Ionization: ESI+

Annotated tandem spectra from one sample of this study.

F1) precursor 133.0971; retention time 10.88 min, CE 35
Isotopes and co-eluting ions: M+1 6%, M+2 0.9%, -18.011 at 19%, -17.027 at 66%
  70.0658 ... 100% = C4H8N+ (loss of CH5NO2)
  72.0816 ... 1%
  115.0869 ... 12% = C5H11N2O+ (loss of H2O)
  116.0708 ... 85% = C5H10NO2+ (loss of NH3)
  133.0972 ... 6% = C5H13N2O2+ (precursor)
Assignment: C5H13N2O2+; most likely C5H12N2O2 as [M+H]+. No structure assigned. (p = 0.99).
Ranked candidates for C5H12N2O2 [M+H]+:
  Ornithine, NCCCC(N)C(=O)O, p=0.50
  other, p=0.50

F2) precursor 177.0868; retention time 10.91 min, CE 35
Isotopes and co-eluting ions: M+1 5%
  70.0658 ... 100% = C4H8N+
  71.0499 ... 2%
  74.0242 ... 1%
  88.0764 ... 4%
  114.0552 ... 8% = C5H8NO2+ (loss of CH5NO2)
  115.0869 ... 18% = C5H11N2O+ (loss of CH2O3)
  116.0708 ... 93% = C5H10NO2+ (loss of CH3NO2)
  133.0973 ... 7% = C5H13N2O2+ (loss of CO2)
  136.0617 ... 9% = C4H10NO4+ (loss of C2H3N)
  149.0236 ... 1%
  160.0621 ... 2%
  160.0755 ... 11%
  177.0883 ... 4% = C6H13N2O4+ (precursor)
Assignment: C6H13N2O4+; most likely C6H12N2O4 as [M+H]+. No structure assigned. (p = 0.89).
Ranked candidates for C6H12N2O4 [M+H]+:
  2-amino-5-(carboxyamino)pentanoic acid, NC(CCCNC(=O)O)C(=O)O, p=0.22
  5-amino-2-(carboxyamino)pentanoic acid, NCCCC(NC(=O)O)C(=O)O, p=0.13
  other, p=0.65

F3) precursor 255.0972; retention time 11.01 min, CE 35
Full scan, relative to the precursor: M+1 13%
  57.0342 ... 2% = C3H5O+
  73.0289 ... 2% = C3H5O2+
  85.0291 ... 3% = C4H5O2+
  95.0858 ... 2%
  97.0290 ... 1% = C5H5O2+
  106.0290 ... 2% = C6H4NO+
  109.1014 ... 1%
  115.0392 ... 3% = C5H7O3+
  123.0555 ... 100% = C6H7N2O+
  133.0493 ... 3% = C5H9O4+ from *C1OC(CO)C(O)C1O
  175.1479 ... 1%
Assignment: [M]+ of Nicotinamide riboside (C11H15N2O5); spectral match. C1(CO)OC([n+]2cccc(C(N)=O)c2)C(O)C1O

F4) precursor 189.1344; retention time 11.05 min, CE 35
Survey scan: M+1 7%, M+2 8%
  57.0455 ... 4% = C2H5N2+
  60.0816 ... 8%
  70.0658 ... 55% = C4H8N+
  72.0814 ... 6% = C4H10N+
  74.0719 ... 50%
  84.0451 ... 11%
  84.0813 ... 29%
  102.0557 ... 7%
  112.0877 ... 4% = C5H10N3+ (loss of C2H7NO2)
  115.0873 ... 11% = C5H11N2O+ (loss of C2H6N2O)
  116.0710 ... 75% = C5H10NO2+ (loss of C2H7N3)
  130.0497 ... 5%
  130.0864 ... 31%
  133.0974 ... 8% = C5H13N2O2+ (loss of C2H4N2)
  144.1134 ... 27% = C6H14N3O+ (loss of CH3NO)
  158.0930 ... 9% = C6H12N3O2+ (loss of CH5N)
  172.1085 ... 16% = C7H14N3O2+ (loss of NH3)
  189.1349 ... 100% = C7H17N4O2+ (precursor)
Assignment: [M+H]+ of C7H16N4O2. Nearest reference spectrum Targinine, CNC(=N)NCCCC(N)C(=O)O; the fit is partial, so an isomer is as likely.

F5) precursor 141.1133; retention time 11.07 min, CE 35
  58.0659 ... 3% = C3H8N+ (loss of C3H5N3)
  60.0452 ... 3%
  72.0814 ... 9% = C4H10N+ (loss of C2H3N3)
  82.0658 ... 3% = C5H8N+ (loss of CH5N3)
  83.0862 ... 4%
  85.0765 ... 12% = C4H9N2+ (loss of C2H4N2)
  95.0862 ... 2%
  96.0816 ... 2%
  98.0717 ... 8% = C4H8N3+ (loss of C2H5N)
  98.0967 ... 2%
  100.0248 ... 3%
  100.0761 ... 11%
  100.1124 ... 7%
  112.0873 ... 27% = C5H10N3+ (loss of CH3N)
  113.1076 ... 16%
  118.0349 ... 2%
  123.0557 ... 2%
  141.1138 ... 100% = C6H13N4+ (precursor)
Assignment: C6H13N4+; most likely C6H12N4 as [M+H]+. No structure assigned. (p = 0.94).
Ranked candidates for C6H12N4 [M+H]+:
  Methenamine, C1N2CN3CN1CN(C2)C3, p=0.30
  1,3,5,7-tetrazatricyclo[5.1.1.13,5]decane, C1N2CN1CN1CN(C1)C2, p=0.16
  1,2,3,4,5,6,7,8-octahydropyrazino[2,3-b]pyrazine, C1CNC2=C(N1)NCCN2, p=0.04
  other, p=0.50

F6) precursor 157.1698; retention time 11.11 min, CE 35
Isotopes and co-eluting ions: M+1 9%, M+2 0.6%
  58.0659 ... 21% = C3H8N+ (loss of C6H13N)
  70.0656 ... 2%
  84.0815 ... 1%
  116.0707 ... 2%
  140.1434 ... 53% = C9H18N+ (loss of NH3)
  157.1700 ... 100% = C9H21N2+ (precursor)
Assignment: C9H21N2+; most likely C9H20N2 as [M+H]+. No structure assigned. (p = 0.85)

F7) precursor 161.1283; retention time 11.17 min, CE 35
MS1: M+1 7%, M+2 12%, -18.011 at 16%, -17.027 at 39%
  60.0817 ... 4%
  72.0815 ... 35% = C4H10N+ (loss of C3H7NO2)
  74.0608 ... 5% = C3H8NO+ (loss of C4H9NO)
  84.0813 ... 100% = C5H10N+ (loss of C2H7NO2)
  85.0361 ... 3%
  85.0402 ... 17% = C3H5N2O+ (loss of C4H12O)
  98.0972 ... 9% = C6H12N+ (loss of CH5NO2)
  102.0665 ... 35%
  116.1076 ... 5% = C6H14NO+ (loss of CH3NO)
  120.0664 ... 5%
  130.0864 ... 70% = C6H12NO2+ (loss of CH5N)
  138.0345 ... 3%
  138.0915 ... 3%
  144.1016 ... 23% = C7H14NO2+ (loss of NH3)
  161.1281 ... 25% = C7H17N2O2+ (precursor)
Assignment: Ion formula C7H17N2O2+; adduct and structure open. Likely class: Carboxylic acids and derivatives. (p = 1.00)

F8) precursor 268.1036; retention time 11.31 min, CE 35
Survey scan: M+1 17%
  50.9307 ... 1%
  60.9151 ... 1%
  136.0619 ... 100% = C5H6N5+
  150.1665 ... 1%
  155.0089 ... 2%
  168.8659 ... 1%
  207.9613 ... 2%
Assignment: Ion formula C10H14N5O4+; adduct and structure open. (p = 0.96).
Ranked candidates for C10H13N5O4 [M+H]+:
  Adenosine, Nc1ncnc2c1ncn2C1OC(CO)C(O)C1O, p=0.16
  2-(hydroxymethyl)-5-(2-imino-1H-purin-9-yl)oxolane-3,4-diol, N=c1nc2c(c[nH]1)ncn2C1OC(CO)C(O)C1O, p=0.04
  other, p=0.80
